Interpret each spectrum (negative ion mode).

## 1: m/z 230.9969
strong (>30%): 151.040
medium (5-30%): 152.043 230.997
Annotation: C8H7O6S-; most likely C8H8O6S as [M-H]-. No structure assigned. Estimated probability 0.99. Collision energy 25.
Peak formulas, by exact mass: 230.997 C8H7O6S- (precursor); 151.040 C8H7O3- (SO3 lost)

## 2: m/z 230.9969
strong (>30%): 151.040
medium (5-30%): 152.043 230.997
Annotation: C8H7O6S-; most likely C8H8O6S as [M-H]-. No structure assigned. Estimated probability 0.99. Collision energy 20.
Peak formulas, by exact mass: 230.997 C8H7O6S- (precursor); 151.040 C8H7O3- (SO3 lost)

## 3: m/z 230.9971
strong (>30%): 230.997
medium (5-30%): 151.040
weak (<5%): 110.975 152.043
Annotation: C8H7O6S-; most likely C8H8O6S as [M-H]-. No structure assigned. Estimated probability 0.99. Collision energy 10.
Peak formulas, by exact mass: 230.997 C8H7O6S- (precursor); 151.040 C8H7O3- (SO3 lost); 110.975 CH3O4S-

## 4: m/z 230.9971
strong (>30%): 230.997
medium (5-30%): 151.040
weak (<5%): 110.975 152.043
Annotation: C8H7O6S-; most likely C8H8O6S as [M-H]-. No structure assigned. Estimated probability 0.99. Collision energy 10.
Peak formulas, by exact mass: 230.997 C8H7O6S- (precursor); 151.040 C8H7O3- (SO3 lost); 110.975 CH3O4S-

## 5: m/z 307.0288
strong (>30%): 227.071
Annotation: C14H11O6S-; most likely C14H12O6S as [M-H]-. No structure assigned. Estimated probability 0.98. Collision energy 30.
Peak formulas, by exact mass: 227.071 C14H11O3- (SO3 lost)
Ranked candidates for C14H12O6S [M-H]-: 13% Resveratrol 3-sulfate, O=S(=O)(O)Oc1cc(O)cc(C=Cc2ccc(O)cc2)c1; 87% not listed

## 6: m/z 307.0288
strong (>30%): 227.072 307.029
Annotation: C14H11O6S-; most likely C14H12O6S as [M-H]-. No structure assigned. Estimated probability 0.99. Collision energy 15.
Peak formulas, by exact mass: 307.029 C14H11O6S- (precursor); 227.072 C14H11O3- (SO3 lost)
Ranked candidates for C14H12O6S [M-H]-: 25% Resveratrol 3-sulfate, O=S(=O)(O)Oc1cc(O)cc(C=Cc2ccc(O)cc2)c1; 14% Resveratrol 4'-sulfate, O=S(=O)(O)Oc1ccc(C=Cc2cc(O)cc(O)c2)cc1; 61% not listed

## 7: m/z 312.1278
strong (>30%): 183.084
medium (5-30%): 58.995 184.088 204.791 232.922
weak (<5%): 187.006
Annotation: C15H22NO4S-; most likely C15H23NO4S as [M-H]-. No structure assigned. Likely class: Carboxylic acids and derivatives. Estimated probability 0.93. Collision energy 25.
Peak formulas, by exact mass: 187.006 C7H7O4S-; 183.084 C10H15OS-; 58.995 C2H3S-

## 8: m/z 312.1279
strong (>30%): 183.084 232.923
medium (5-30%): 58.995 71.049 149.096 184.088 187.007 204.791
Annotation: C15H22NO4S-; most likely C15H23NO4S as [M-H]-. No structure assigned. Estimated probability 0.91. Collision energy 30.
Peak formulas, by exact mass: 187.007 C7H7O4S-; 183.084 C10H15OS-; 149.096 C10H13O-; 71.049 C4H7O-; 58.995 C2H3S-

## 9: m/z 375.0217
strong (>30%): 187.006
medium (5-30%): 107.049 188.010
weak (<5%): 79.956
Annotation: The ion is C14H15O8S2-. Likely class: Organic sulfuric acids and derivatives. Estimated probability 0.99. Collision energy 30.
Peak formulas, by exact mass: 187.006 C7H7O4S-; 107.049 C7H7O-

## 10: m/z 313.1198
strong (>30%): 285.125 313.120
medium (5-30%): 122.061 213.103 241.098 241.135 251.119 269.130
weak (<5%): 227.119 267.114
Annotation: The ion is C17H17N2O4-. Estimated probability 0.98. Collision energy 25.
Peak formulas, by exact mass: 313.120 C17H17N2O4- (precursor); 285.125 C16H17N2O3- (CO lost); 269.130 C16H17N2O2- (CO2 lost); 267.114 C16H15N2O2- (CH2O2 lost); 251.119 C16H15N2O- (CH2O3 lost); 241.135 C15H17N2O- (C2O3 lost); 241.098 C14H13N2O2- (C3H4O2 lost); 227.119 C14H15N2O- (C3H2O3 lost); 213.103 C13H13N2O-; 122.061 C7H8NO-

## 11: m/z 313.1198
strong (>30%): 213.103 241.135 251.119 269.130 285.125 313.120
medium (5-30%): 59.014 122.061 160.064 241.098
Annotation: Ion formula probably C17H17N2O4-. Estimated probability 0.83. Collision energy 30.
Peak formulas, by exact mass: 313.120 C17H17N2O4- (precursor); 285.125 C16H17N2O3- (CO lost); 269.130 C16H17N2O2- (CO2 lost); 251.119 C16H15N2O- (CH2O3 lost); 241.135 C15H17N2O- (C2O3 lost); 241.098 C14H13N2O2- (C3H4O2 lost); 213.103 C13H13N2O-; 122.061 C7H8NO-; 59.014 C2H3O2-

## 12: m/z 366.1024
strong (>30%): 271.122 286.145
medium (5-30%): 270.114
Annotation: C17H20NO6S-; most likely C17H21NO6S as [M-H]-. No structure assigned. Estimated probability 0.97. Collision energy 40.
Peak formulas, by exact mass: 286.145 C17H20NO3- (SO3 lost); 271.122 C16H17NO3-•; 270.114 C16H16NO3- (CH4O3S lost)
Ranked candidates for C17H21NO6S [M-H]-: 12% COc1cc(C=CC=CC(=O)N2CCCCC2)ccc1OS(=O)(=O)O (in silico); 3% COc1ccc(C=CC=CC(=O)N2CCCCC2)cc1OS(=O)(=O)O (in silico); 85% not listed

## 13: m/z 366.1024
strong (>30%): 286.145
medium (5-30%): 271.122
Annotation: C17H20NO6S-; most likely C17H21NO6S as [M-H]-. No structure assigned. Estimated probability 0.98. Collision energy 30.
Peak formulas, by exact mass: 286.145 C17H20NO3- (SO3 lost); 271.122 C16H17NO3-•

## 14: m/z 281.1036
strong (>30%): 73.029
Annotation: The ion is C14H17O6-. Estimated probability 0.96. Collision energy 40.
Peak formulas, by exact mass: 73.029 C3H5O2-

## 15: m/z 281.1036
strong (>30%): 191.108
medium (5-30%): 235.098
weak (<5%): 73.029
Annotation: The ion is C14H17O6-. Estimated probability 1.00. Collision energy 10.
Peak formulas, by exact mass: 235.098 C13H15O4- (CH2O2 lost); 191.108 C12H15O2- (C2H2O4 lost); 73.029 C3H5O2-

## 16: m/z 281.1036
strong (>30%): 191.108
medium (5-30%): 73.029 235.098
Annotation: The ion is C14H17O6-. Estimated probability 1.00. Collision energy 15.
Peak formulas, by exact mass: 235.098 C13H15O4- (CH2O2 lost); 191.108 C12H15O2- (C2H2O4 lost); 73.029 C3H5O2-

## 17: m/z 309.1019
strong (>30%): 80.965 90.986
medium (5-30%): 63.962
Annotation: C12H21O7S-; most likely C12H22O7S as [M-H]-. No structure assigned. Estimated probability 0.99. Collision energy 40.
Peak formulas, by exact mass: 90.986 C2H3O2S-; 80.965 HO3S-
Ranked candidates for C12H22O7S [M-H]-: 16% 4-(2-ethylhexoxy)-4-oxo-2-sulfobutanoic acid, CCCCC(CC)COC(=O)CC(C(=O)O)S(=O)(=O)O; 12% 4-(2-ethylhexoxy)-4-oxo-3-sulfobutanoic acid, CCCCC(CC)COC(=O)C(CC(=O)O)S(=O)(=O)O; 8% 4-octoxy-4-oxo-3-sulfobutanoic acid, CCCCCCCCOC(=O)C(CC(=O)O)S(=O)(=O)O; 5% 4-octan-2-yloxy-4-oxo-3-sulfobutanoic acid, CCCCCCC(C)OC(=O)C(CC(=O)O)S(=O)(=O)O; 59% not listed

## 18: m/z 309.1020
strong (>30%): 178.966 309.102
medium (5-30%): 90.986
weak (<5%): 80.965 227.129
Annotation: C12H21O7S-; most likely C12H22O7S as [M-H]-. No structure assigned. Likely class: Fatty Acyls. Estimated probability 0.96. Collision energy 15.
Peak formulas, by exact mass: 309.102 C12H21O7S- (precursor); 227.129 C12H19O4- (H2O3S lost); 178.966 C4H3O6S-; 90.986 C2H3O2S-; 80.965 HO3S-
Ranked candidates for C12H22O7S [M-H]-: 16% 4-(2-ethylhexoxy)-4-oxo-2-sulfobutanoic acid, CCCCC(CC)COC(=O)CC(C(=O)O)S(=O)(=O)O; 12% 4-(2-ethylhexoxy)-4-oxo-3-sulfobutanoic acid, CCCCC(CC)COC(=O)C(CC(=O)O)S(=O)(=O)O; 8% 4-octoxy-4-oxo-3-sulfobutanoic acid, CCCCCCCCOC(=O)C(CC(=O)O)S(=O)(=O)O; 5% 4-octan-2-yloxy-4-oxo-3-sulfobutanoic acid, CCCCCCC(C)OC(=O)C(CC(=O)O)S(=O)(=O)O; 59% not listed

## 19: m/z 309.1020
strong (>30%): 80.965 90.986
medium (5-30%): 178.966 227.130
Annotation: C12H21O7S-; most likely C12H22O7S as [M-H]-. No structure assigned. Likely class: Fatty Acyls. Estimated probability 1.00. Collision energy 30.
Peak formulas, by exact mass: 227.130 C12H19O4- (H2O3S lost); 178.966 C4H3O6S-; 90.986 C2H3O2S-; 80.965 HO3S-
Ranked candidates for C12H22O7S [M-H]-: 16% 4-(2-ethylhexoxy)-4-oxo-2-sulfobutanoic acid, CCCCC(CC)COC(=O)CC(C(=O)O)S(=O)(=O)O; 12% 4-(2-ethylhexoxy)-4-oxo-3-sulfobutanoic acid, CCCCC(CC)COC(=O)C(CC(=O)O)S(=O)(=O)O; 8% 4-octoxy-4-oxo-3-sulfobutanoic acid, CCCCCCCCOC(=O)C(CC(=O)O)S(=O)(=O)O; 5% 4-octan-2-yloxy-4-oxo-3-sulfobutanoic acid, CCCCCCC(C)OC(=O)C(CC(=O)O)S(=O)(=O)O; 59% not listed

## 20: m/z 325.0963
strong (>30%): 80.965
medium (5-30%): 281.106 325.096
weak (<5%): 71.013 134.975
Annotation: C12H21O8S-; most likely C12H22O8S as [M-H]-. No structure assigned. Estimated probability 1.00. Collision energy 25.
Peak formulas, by exact mass: 325.096 C12H21O8S- (precursor); 281.106 C11H21O6S- (CO2 lost); 134.975 C3H3O4S-; 80.965 HO3S-; 71.013 C3H3O2-

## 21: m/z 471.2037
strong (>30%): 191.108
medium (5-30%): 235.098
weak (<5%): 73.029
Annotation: The ion is C26H31O8-. Estimated probability 0.96. Collision energy 15.
Peak formulas, by exact mass: 235.098 C13H15O4-; 191.108 C12H15O2-; 73.029 C3H5O2-

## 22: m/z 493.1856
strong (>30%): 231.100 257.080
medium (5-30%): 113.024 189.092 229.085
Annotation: The ion is C26H30NaO8-. Another ion of the same compound would help confirm this. Estimated probability 0.94. Collision energy 40.
Peak formulas, by exact mass: 257.080 C13H14NaO4-; 231.100 C12H16NaO3-; 229.085 C12H14NaO3-; 189.092 C12H13O2-; 113.024 C5H5O3-

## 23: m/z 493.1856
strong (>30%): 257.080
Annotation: The ion is C26H30NaO8-. Another ion of the same compound would help confirm this. Estimated probability 0.93. Collision energy 10.
Peak formulas, by exact mass: 257.080 C13H14NaO4-

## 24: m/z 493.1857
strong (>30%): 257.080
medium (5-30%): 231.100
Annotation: The ion is C26H30NaO8-. Another ion of the same compound would help confirm this. Estimated probability 0.92. Collision energy 25.
Peak formulas, by exact mass: 257.080 C13H14NaO4-; 231.100 C12H16NaO3-

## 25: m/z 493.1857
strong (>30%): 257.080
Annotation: The ion is C26H30NaO8-. Another ion of the same compound would help confirm this. Estimated probability 0.93. Collision energy 15.
Peak formulas, by exact mass: 257.080 C13H14NaO4-

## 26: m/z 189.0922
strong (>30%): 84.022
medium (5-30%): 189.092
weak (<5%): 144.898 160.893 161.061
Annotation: C12H13O2-; most likely C12H14O2 as [M-H]-. No structure assigned. Estimated probability 0.86. Collision energy 30.
Peak formulas, by exact mass: 189.092 C12H13O2- (precursor); 161.061 C10H9O2- (C2H4 lost)
Ranked candidates for C12H14O2 [M-H]-: 28% 5-phenylhex-2-enoic acid, CC(CC=CC(=O)O)c1ccccc1; 4% 5-(4-methylphenyl)pent-2-enoic acid, Cc1ccc(CCC=CC(=O)O)cc1; 68% not listed

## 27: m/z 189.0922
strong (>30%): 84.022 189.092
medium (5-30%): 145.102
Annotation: C12H13O2-; most likely C12H14O2 as [M-H]-. No structure assigned. Estimated probability 0.87. Collision energy 15.
Peak formulas, by exact mass: 189.092 C12H13O2- (precursor); 145.102 C11H13- (CO2 lost)
Ranked candidates for C12H14O2 [M-H]-: 28% 5-phenylhex-2-enoic acid, CC(CC=CC(=O)O)c1ccccc1; 4% 5-(4-methylphenyl)pent-2-enoic acid, Cc1ccc(CCC=CC(=O)O)cc1; 68% not listed

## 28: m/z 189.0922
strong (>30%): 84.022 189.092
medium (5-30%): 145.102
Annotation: C12H13O2-; most likely C12H14O2 as [M-H]-. No structure assigned. Estimated probability 0.87. Collision energy 20.
Peak formulas, by exact mass: 189.092 C12H13O2- (precursor); 145.102 C11H13- (CO2 lost)
Ranked candidates for C12H14O2 [M-H]-: 28% 5-phenylhex-2-enoic acid, CC(CC=CC(=O)O)c1ccccc1; 4% 5-(4-methylphenyl)pent-2-enoic acid, Cc1ccc(CCC=CC(=O)O)cc1; 68% not listed

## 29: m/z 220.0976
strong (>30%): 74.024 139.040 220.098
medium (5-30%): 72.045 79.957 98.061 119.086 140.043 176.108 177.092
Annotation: C12H14NO3-; most likely C12H15NO3 as [M-H]-. No structure assigned. Likely class: Carboxylic acids and derivatives. Estimated probability 0.82. Collision energy 20.
Peak formulas, by exact mass: 220.098 C12H14NO3- (precursor); 177.092 C11H13O2- (HNCO lost); 176.108 C11H14NO- (CO2 lost); 139.040 C7H7O3- (C5H7N lost); 119.086 C9H11-; 98.061 C5H8NO-; 74.024 C2H4NO2-; 72.045 C3H6NO-

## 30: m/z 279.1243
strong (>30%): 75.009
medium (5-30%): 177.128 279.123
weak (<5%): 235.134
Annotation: C15H19O5-; most likely C15H20O5 as [M-H]-. No structure assigned. Likely class: Benzene and substituted derivatives. Estimated probability 0.99. Collision energy 25.
Peak formulas, by exact mass: 279.123 C15H19O5- (precursor); 235.134 C14H19O3- (CO2 lost); 177.128 C12H17O-; 75.009 C2H3O3-

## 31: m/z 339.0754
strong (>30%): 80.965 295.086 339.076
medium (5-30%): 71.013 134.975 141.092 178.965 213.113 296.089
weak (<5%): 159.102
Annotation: C12H19O9S-; most likely C12H20O9S as [M-H]-. No structure assigned. Likely class: Fatty Acyls. Estimated probability 0.97. Collision energy 20.
Peak formulas, by exact mass: 339.076 C12H19O9S- (precursor); 295.086 C11H19O7S- (CO2 lost); 213.113 C11H17O4-; 178.965 C4H3O6S-; 159.102 C8H15O3-; 141.092 C8H13O2-; 134.975 C3H3O4S-; 80.965 HO3S-; 71.013 C3H3O2-

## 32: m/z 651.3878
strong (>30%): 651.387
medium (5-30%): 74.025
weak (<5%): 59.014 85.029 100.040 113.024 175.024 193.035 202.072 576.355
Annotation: The ion is C34H55N2O10-. Estimated probability 0.96. Collision energy 30.
Peak formulas, by exact mass: 651.387 C34H55N2O10- (precursor); 576.355 C32H50NO8- (C2H5NO2 lost); 202.072 C8H12NO5-; 193.035 C6H9O7-; 175.024 C6H7O6-; 113.024 C5H5O3-; 100.040 C4H6NO2-; 85.029 C4H5O2-; 74.025 C2H4NO2-; 59.014 C2H3O2-

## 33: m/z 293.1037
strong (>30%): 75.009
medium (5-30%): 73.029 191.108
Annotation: C15H17O6-; most likely C15H18O6 as [M-H]-. No structure assigned. Estimated probability 0.94. Collision energy 30.
Peak formulas, by exact mass: 191.108 C12H15O2-; 75.009 C2H3O3-; 73.029 C3H5O2-

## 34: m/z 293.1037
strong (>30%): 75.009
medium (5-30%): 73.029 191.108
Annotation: C15H17O6-; most likely C15H18O6 as [M-H]-. No structure assigned. Estimated probability 0.94. Collision energy 25.
Peak formulas, by exact mass: 191.108 C12H15O2-; 75.009 C2H3O3-; 73.029 C3H5O2-

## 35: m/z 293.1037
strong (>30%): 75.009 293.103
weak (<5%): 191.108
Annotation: C15H17O6-; most likely C15H18O6 as [M-H]-. No structure assigned. Estimated probability 0.94. Collision energy 10.
Peak formulas, by exact mass: 293.103 C15H17O6- (precursor); 191.108 C12H15O2-; 75.009 C2H3O3-

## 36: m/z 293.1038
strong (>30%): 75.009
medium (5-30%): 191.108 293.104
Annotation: C15H17O6-; most likely C15H18O6 as [M-H]-. No structure assigned. Estimated probability 0.94. Collision energy 15.
Peak formulas, by exact mass: 293.104 C15H17O6- (precursor); 191.108 C12H15O2-; 75.009 C2H3O3-

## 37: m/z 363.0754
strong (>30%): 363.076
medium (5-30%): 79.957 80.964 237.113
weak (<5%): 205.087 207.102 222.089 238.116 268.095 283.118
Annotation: C14H19O9S-; most likely C14H20O9S as [M-H]-. No structure assigned. Estimated probability 0.92. Collision energy 20.
Peak formulas, by exact mass: 363.076 C14H19O9S- (precursor); 283.118 C14H19O6- (SO3 lost); 237.113 C13H17O4-; 207.102 C12H15O3-; 205.087 C12H13O3-; 80.964 HO3S-

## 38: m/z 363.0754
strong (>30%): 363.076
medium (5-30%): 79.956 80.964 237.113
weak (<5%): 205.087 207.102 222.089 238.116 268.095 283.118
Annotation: C14H19O9S-; most likely C14H20O9S as [M-H]-. No structure assigned. Estimated probability 0.92. Collision energy 20.
Peak formulas, by exact mass: 363.076 C14H19O9S- (precursor); 283.118 C14H19O6- (SO3 lost); 237.113 C13H17O4-; 207.102 C12H15O3-; 205.087 C12H13O3-; 80.964 HO3S-

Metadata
Organism listed for the study: Homo sapiens
Title: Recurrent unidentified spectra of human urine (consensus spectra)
